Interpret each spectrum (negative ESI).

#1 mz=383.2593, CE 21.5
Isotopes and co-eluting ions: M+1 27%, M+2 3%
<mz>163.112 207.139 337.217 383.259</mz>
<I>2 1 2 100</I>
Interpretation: Ion C25H35O3-, likely [M-H]- of C25H36O3; structure open. Likely class: Benzene and substituted derivatives. Confidence 0.99. Elutes at 37.3 min.
Annotated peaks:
m/z 383.259 C25H35O3- (precursor)
m/z 337.217 C23H29O2- (C2H6O lost)
m/z 207.139 C13H19O2- (C12H16O lost)
m/z 163.112 C11H15O-

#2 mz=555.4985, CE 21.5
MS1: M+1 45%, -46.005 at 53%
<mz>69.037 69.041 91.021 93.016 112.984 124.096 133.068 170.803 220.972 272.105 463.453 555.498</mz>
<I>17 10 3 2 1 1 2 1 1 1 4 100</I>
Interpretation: Not annotated. Elutes at 36.9 min.

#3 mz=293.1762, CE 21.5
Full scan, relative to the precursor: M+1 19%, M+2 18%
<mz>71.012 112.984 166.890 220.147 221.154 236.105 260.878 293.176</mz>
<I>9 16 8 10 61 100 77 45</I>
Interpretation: Ion C17H25O4-, likely [M-H]- of C17H26O4; structure open. Confidence 0.98. Elutes at 37.1 min.
Annotated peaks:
m/z 293.176 C17H25O4- (precursor)
m/z 236.105 C13H16O4-•
m/z 221.154 C14H21O2- (C3H4O2 lost)
Structure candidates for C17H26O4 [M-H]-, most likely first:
CC(C)(C)C1=CC(O)(CCC(=O)O)C=C(C(C)(C)C)C1=O, p=0.36
CCOC(=O)C1=CC(O)(C(C)(C)C)C(=O)C(C(C)(C)C)=C1, p=0.04
(3,5-ditert-butyl-4-hydroxyphenyl) 3-hydroxypropanoate, CC(C)(C)c1cc(OC(=O)CCO)cc(C(C)(C)C)c1O, p=0.04
none of these, p=0.56

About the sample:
Species: Solanum lycopersicum
Acquired on: Thermo Q Exactive Plus Orbitrap
Method: C30 reversed phase, negative mode
Extract: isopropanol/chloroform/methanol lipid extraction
Material: roots
Strain: Moneymaker
Treatment: control (no waterlogging)
This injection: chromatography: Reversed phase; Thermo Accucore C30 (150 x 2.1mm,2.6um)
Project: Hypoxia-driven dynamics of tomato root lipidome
